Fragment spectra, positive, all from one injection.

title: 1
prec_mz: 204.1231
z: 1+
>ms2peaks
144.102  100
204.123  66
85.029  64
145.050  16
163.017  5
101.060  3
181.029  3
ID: The ion is C9H18NO4+. It comes off at 43 s.
Peak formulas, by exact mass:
- 85.029 C4H5O2+ (C5H13NO2 lost)
- 144.102 C7H14NO2+ (C2H4O2 lost)
- 145.050 C6H9O4+ (C3H9N lost)
- 204.123 C9H18NO4+ (precursor)

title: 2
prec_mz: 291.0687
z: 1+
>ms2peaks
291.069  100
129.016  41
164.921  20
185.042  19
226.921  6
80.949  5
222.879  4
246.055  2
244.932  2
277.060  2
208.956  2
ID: Not annotated. It comes off at 45 s.

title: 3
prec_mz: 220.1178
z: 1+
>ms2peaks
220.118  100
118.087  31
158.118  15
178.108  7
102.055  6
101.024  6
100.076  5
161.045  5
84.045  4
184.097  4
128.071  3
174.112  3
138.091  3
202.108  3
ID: Ion C9H18NO5+, likely [M+H]+ of C9H17NO5; structure open. Class: Carboxylic acids and derivatives. It comes off at 53 s.
Peak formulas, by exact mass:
- 84.045 C4H6NO+ (C5H12O4 lost)
- 100.076 C5H10NO+ (C4H8O4 lost)
- 101.024 C4H5O3+ (C5H13NO2 lost)
- 102.055 C4H8NO2+ (C5H10O3 lost)
- 118.087 C5H12NO2+ (C4H6O3 lost)
- 128.071 C6H10NO2+ (C3H8O3 lost)
- 138.091 C8H12NO+ (CH6O4 lost)
- 158.118 C8H16NO2+ (CH2O3 lost)
- 161.045 C6H9O5+ (C3H9N lost)
- 174.112 C8H16NO3+ (CH2O2 lost)
- 178.108 C7H16NO4+ (C2H2O lost)
- 184.097 C9H14NO3+ (2 H2O lost)
- 202.108 C9H16NO4+ (H2O lost)
- 220.118 C9H18NO5+ (precursor)
Structure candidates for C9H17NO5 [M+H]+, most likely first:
- CC(C)C(NC(C(=O)O)C(C)O)C(=O)O: 15%
- none of these: 85%

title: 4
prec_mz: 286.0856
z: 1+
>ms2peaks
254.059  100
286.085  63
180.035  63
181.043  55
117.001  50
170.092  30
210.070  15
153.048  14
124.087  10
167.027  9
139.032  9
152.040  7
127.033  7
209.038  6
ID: Ion C11H16N3O4S+, likely [M+H]+ of C11H15N3O4S; structure open. It comes off at 55 s.
Peak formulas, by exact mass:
- 117.001 C4H5O2S+ (C7H11N3O2 lost)
- 124.087 C6H10N3+ (C5H6O4S lost)
- 127.033 C5H7N2S+ (C6H9NO4 lost)
- 139.032 C6H7N2S+ (C5H9NO4 lost)
- 153.048 C7H9N2S+ (C4H7NO4 lost)
- 167.027 C7H7N2OS+ (C4H9NO3 lost)
- 170.092 C7H12N3O2+ (C4H4O2S lost)
- 180.035 C8H8N2OS+•
- 181.043 C8H9N2OS+ (C3H7NO3 lost)
- 209.038 C9H9N2O2S+ (C2H7NO2 lost)
- 210.070 C9H12N3OS+ (C2H4O3 lost)
- 254.059 C10H12N3O3S+ (CH4O lost)
- 286.085 C11H16N3O4S+ (precursor)

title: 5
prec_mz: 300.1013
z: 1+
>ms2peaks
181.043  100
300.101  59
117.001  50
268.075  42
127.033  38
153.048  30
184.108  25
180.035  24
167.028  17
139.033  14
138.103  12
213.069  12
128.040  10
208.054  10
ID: Ion C12H18N3O4S+, likely [M+H]+ of C12H17N3O4S; structure open. Class: Carboxylic acids and derivatives. It comes off at 56 s.
Peak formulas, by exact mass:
- 117.001 C4H5O2S+ (C8H13N3O2 lost)
- 127.033 C5H7N2S+ (C7H11NO4 lost)
- 138.103 C7H12N3+ (C5H6O4S lost)
- 139.033 C6H7N2S+ (C6H11NO4 lost)
- 153.048 C7H9N2S+ (C5H9NO4 lost)
- 167.028 C7H7N2OS+ (C5H11NO3 lost)
- 180.035 C8H8N2OS+•
- 181.043 C8H9N2OS+ (C4H9NO3 lost)
- 184.108 C8H14N3O2+ (C4H4O2S lost)
- 208.054 C9H10N3OS+ (C3H8O3 lost)
- 213.069 C9H13N2O2S+ (C3H5NO2 lost)
- 268.075 C11H14N3O3S+ (CH4O lost)
- 300.101 C12H18N3O4S+ (precursor)

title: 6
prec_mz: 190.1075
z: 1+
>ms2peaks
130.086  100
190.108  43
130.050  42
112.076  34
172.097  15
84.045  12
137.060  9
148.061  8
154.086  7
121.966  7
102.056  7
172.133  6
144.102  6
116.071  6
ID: The ion is C8H16NO4+. It comes off at 57 s.
Peak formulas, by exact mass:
- 84.045 C4H6NO+ (C4H10O3 lost)
- 102.056 C4H8NO2+ (C4H8O2 lost)
- 112.076 C6H10NO+ (C2H6O3 lost)
- 116.071 C5H10NO2+ (C3H6O2 lost)
- 130.050 C5H8NO3+ (C3H8O lost)
- 130.086 C6H12NO2+ (C2H4O2 lost)
- 137.060 C8H9O2+ (2 H2O + NH3 lost)
- 144.102 C7H14NO2+ (CH2O2 lost)
- 148.061 C5H10NO4+ (C3H6 lost)
- 154.086 C8H12NO2+ (2 H2O lost)
- 172.097 C8H14NO3+ (H2O lost)
- 190.108 C8H16NO4+ (precursor)

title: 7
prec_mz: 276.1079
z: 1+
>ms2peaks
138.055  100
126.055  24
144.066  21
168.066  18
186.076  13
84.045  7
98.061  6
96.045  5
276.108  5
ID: The ion is C11H18NO7+. Class: Organooxygen compounds. It comes off at 58 s.
Peak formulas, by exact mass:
- 84.045 C4H6NO+ (C7H12O6 lost)
- 96.045 C5H6NO+ (C6H12O6 lost)
- 98.061 C5H8NO+ (C6H10O6 lost)
- 126.055 C6H8NO2+ (C5H10O5 lost)
- 138.055 C7H8NO2+ (C4H10O5 lost)
- 144.066 C6H10NO3+ (C5H8O4 lost)
- 168.066 C8H10NO3+ (C3H8O4 lost)
- 186.076 C8H12NO4+ (C3H6O3 lost)
- 276.108 C11H18NO7+ (precursor)

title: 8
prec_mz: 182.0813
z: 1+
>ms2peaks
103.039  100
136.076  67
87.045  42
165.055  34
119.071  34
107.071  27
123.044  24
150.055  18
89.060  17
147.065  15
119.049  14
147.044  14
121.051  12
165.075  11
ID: [M+H]+ of C9H11NO3: Tyrosine, NC(Cc1ccc(O)cc1)C(=O)O. Class: Carboxylic acids and derivatives. It comes off at 61 s.
Peak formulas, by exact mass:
- 87.045 C4H7O2+ (C5H5NO lost)
- 89.060 C4H9O2+ (C5H3NO lost)
- 103.039 C4H7O3+ (C5H5N lost)
- 119.049 C8H7O+ (CH5NO2 lost)
- 123.044 C7H7O2+ (C2H5NO lost)
- 136.076 C8H10NO+ tyrosine immonium
- 147.044 C9H7O2+ (H2O + NH3 lost)
- 150.055 C8H8NO2+ (CH4O lost)
- 165.055 C9H9O3+ (NH3 lost)
Structure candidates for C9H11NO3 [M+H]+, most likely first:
- Tyrosine, NC(Cc1ccc(O)cc1)C(=O)O: 93%
- none of these: 7%

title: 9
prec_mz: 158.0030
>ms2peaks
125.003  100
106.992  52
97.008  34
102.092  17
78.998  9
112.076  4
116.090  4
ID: Unknown. It comes off at 63 s.

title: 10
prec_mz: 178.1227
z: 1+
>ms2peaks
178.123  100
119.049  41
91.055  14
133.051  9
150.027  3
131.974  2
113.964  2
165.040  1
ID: The ion is C11H16NO+. It comes off at 70 s.
Peak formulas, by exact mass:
- 91.055 C7H7+ (C4H9NO lost)
- 119.049 C8H7O+ (C3H9N lost)
- 178.123 C11H16NO+ (precursor)
Structure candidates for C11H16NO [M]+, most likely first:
- trimethyl(phenacyl)azanium, C[N+](C)(C)CC(=O)c1ccccc1: 51%
- none of these: 49%

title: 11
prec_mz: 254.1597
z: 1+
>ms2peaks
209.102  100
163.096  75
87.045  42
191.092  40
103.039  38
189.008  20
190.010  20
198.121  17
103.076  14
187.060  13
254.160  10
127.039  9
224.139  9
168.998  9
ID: Ion C10H24NO6+, likely [M+NH4]+ of C10H20O6; structure open. It comes off at 77 s.
Peak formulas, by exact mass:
- 87.045 C4H7O2+ (C6H17NO4 lost)
- 103.039 C4H7O3+ (C6H17NO3 lost)
- 103.076 C5H11O2+ (C5H13NO4 lost)
- 127.039 C6H7O3+ (C4H17NO3 lost)
- 163.096 C7H15O4+ (C3H9NO2 lost)
- 191.092 C8H15O5+ (C2H9NO lost)
- 209.102 C8H17O6+ (C2H7N lost)
- 254.160 C10H24NO6+ (precursor)
Structure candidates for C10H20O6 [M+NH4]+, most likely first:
- ethyl 2-[2-[2-(2-hydroxyethoxy)ethoxy]ethoxy]acetate, CCOC(=O)COCCOCCOCCO: 23%
- none of these: 77%

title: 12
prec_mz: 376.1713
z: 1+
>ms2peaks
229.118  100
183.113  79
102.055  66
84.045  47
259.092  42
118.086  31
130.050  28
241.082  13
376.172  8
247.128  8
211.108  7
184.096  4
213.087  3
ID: Ion C15H26N3O8+, likely [M+H]+ of C15H25N3O8; structure open. It comes off at 88 s.
Peak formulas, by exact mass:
- 84.045 C4H6NO+
- 102.055 C4H8NO2+
- 118.086 C5H12NO2+
- 130.050 C5H8NO3+
- 183.113 C9H15N2O2+ (C6H11NO6 lost)
- 211.108 C10H15N2O3+ (C5H11NO5 lost)
- 229.118 C10H17N2O4+ (C5H9NO4 lost)
- 241.082 C10H13N2O5+ (C5H13NO3 lost)
- 259.092 C10H15N2O6+ (C5H11NO2 lost)
- 376.172 C15H26N3O8+ (precursor)

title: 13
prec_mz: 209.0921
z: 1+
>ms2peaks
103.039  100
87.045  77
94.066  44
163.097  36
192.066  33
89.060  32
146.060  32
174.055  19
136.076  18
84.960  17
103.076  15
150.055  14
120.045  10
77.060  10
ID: [M+H]+ of C10H12N2O3: Kynurenine, Nc1ccccc1C(=O)CC(N)C(=O)O. It comes off at 92 s.
Peak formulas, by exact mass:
- 77.060 C3H9O2+ (C7H4N2O lost)
- 87.045 C4H7O2+ (C6H6N2O lost)
- 89.060 C4H9O2+ (C6H4N2O lost)
- 94.066 C6H8N+ from *c1ccccc1N
- 103.039 C4H7O3+ (C6H6N2 lost)
- 120.045 C7H6NO+ from *C(=O)c1ccccc1N
- 136.076 C8H10NO+ from *CC(=O)c1ccccc1N
- 146.060 C9H8NO+ (CH5NO2 lost)
- 150.055 C8H8NO2+ (C2H5NO lost)
- 174.055 C10H8NO2+ (H2O + NH3 lost)
- 192.066 C10H10NO3+ (NH3 lost)
Structure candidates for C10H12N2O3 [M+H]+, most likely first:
- Kynurenine, Nc1ccccc1C(=O)CC(N)C(=O)O: 100%
- none of these: 0%

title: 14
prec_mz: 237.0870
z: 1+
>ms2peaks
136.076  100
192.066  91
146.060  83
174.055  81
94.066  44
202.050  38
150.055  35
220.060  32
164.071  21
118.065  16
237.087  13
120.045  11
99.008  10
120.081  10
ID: [M+H]+ of Formylkynurenine (C11H12N2O4); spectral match. NC(CC(=O)c1ccccc1NC=O)C(=O)O. (Organic oxygen compounds > Organooxygen compounds). It comes off at 102 s.
Peak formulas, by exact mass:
- 94.066 C6H8N+ (C5H5NO4 lost)
- 99.008 C4H3O3+ (C7H10N2O lost)
- 118.065 C8H8N+ (C3H5NO4 lost)
- 120.045 C7H6NO+ from *c1ccccc1NC=O
- 136.076 C8H10NO+ (C3H3NO3 lost)
- 146.060 C9H8NO+ (C2H5NO3 lost)
- 150.055 C8H8NO2+ from *C(=O)c1ccccc1NC=O
- 164.071 C9H10NO2+ from *CC(=O)c1ccccc1NC=O
- 174.055 C10H8NO2+ (CH5NO2 lost)
- 192.066 C10H10NO3+ (CH3NO lost)
- 202.050 C11H8NO3+ (H2O + NH3 lost)
- 220.060 C11H10NO4+ (NH3 lost)
- 237.087 C11H13N2O4+ (precursor)

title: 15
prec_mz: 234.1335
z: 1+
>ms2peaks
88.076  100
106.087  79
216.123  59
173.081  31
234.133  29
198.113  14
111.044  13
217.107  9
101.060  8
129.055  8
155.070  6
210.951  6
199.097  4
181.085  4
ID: Ion C10H20NO5+, likely [M+H]+ of C10H19NO5; structure open. It comes off at 104 s.
Peak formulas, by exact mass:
- 88.076 C4H10NO+ (C6H10O4 lost)
- 101.060 C5H9O2+ (C5H11NO3 lost)
- 106.087 C4H12NO2+ (C6H8O3 lost)
- 111.044 C6H7O2+ (C4H13NO3 lost)
- 129.055 C6H9O3+ (C4H11NO2 lost)
- 155.070 C8H11O3+ (C2H9NO2 lost)
- 173.081 C8H13O4+ (C2H7NO lost)
- 198.113 C10H16NO3+ (2 H2O lost)
- 199.097 C10H15O4+ (H2O + NH3 lost)
- 216.123 C10H18NO4+ (H2O lost)
- 217.107 C10H17O5+ (NH3 lost)
- 234.133 C10H20NO5+ (precursor)
Structure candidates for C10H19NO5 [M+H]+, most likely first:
- O=C(O)CCCCC(=O)OCCNCCO (in silico): 8%
- 6-[bis(2-hydroxyethyl)amino]-6-oxohexanoic acid, O=C(O)CCCCC(=O)N(CCO)CCO (in silico): 4%
- none of these: 88%

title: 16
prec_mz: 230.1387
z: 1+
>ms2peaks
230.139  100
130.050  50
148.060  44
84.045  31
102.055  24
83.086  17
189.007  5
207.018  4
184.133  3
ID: [M+H]+ of C11H19NO4; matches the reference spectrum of O=C(O)CCC(NC1CCCCC1)C(=O)O. It comes off at 115 s.
Peak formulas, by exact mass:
- 83.086 C6H11+ from *C1CCCCC1
- 84.045 C4H6NO+ (C7H14O3 lost)
- 102.055 C4H8NO2+ (C7H12O2 lost)
- 130.050 C5H8NO3+ (C6H12O lost)
- 148.060 C5H10NO4+ from *NC(CCC(=O)O)C(=O)O
- 184.133 C10H18NO2+ (CH2O2 lost)
- 230.139 C11H20NO4+ (precursor)

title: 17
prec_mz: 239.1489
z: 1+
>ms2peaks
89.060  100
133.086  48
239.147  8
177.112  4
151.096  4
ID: The ion is C10H23O6+. Class: Organooxygen compounds. Possibly formed in the source. It comes off at 126 s.
Peak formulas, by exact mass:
- 89.060 C4H9O2+ (C6H14O4 lost)
- 133.086 C6H13O3+ (C4H10O3 lost)
- 151.096 C6H15O4+ (C4H8O2 lost)
- 177.112 C8H17O4+ (C2H6O2 lost)
- 239.147 C10H23O6+ (precursor)

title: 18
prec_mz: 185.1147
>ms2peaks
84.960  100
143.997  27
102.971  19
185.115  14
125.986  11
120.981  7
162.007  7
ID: Unknown. It comes off at 139 s.

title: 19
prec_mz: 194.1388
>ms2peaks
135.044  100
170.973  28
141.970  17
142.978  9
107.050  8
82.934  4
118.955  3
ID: Not annotated. It comes off at 139 s.

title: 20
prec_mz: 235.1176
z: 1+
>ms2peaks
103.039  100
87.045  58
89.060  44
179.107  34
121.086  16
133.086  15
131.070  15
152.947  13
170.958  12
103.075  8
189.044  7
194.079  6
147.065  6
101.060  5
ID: The ion is C10H19O6+. It comes off at 142 s.
Peak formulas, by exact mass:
- 87.045 C4H7O2+ (C6H12O4 lost)
- 89.060 C4H9O2+ (C6H10O4 lost)
- 101.060 C5H9O2+ (C5H10O4 lost)
- 103.039 C4H7O3+ (C6H12O3 lost)
- 103.075 C5H11O2+ (C5H8O4 lost)
- 121.086 C5H13O3+ (C5H6O3 lost)
- 131.070 C6H11O3+ (C4H8O3 lost)
- 133.086 C6H13O3+ (C4H6O3 lost)
- 147.065 C6H11O4+ (C4H8O2 lost)

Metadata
Sample origin: Pseudo-nitzschia delicatissima
Acquired on: Q Exactive
Material: cell extract
Extract: 20% methanol
Method: Q Exactive, positive mode, top5 DDA
Dataset: Pseudonitzschia Cell Extracts 191228
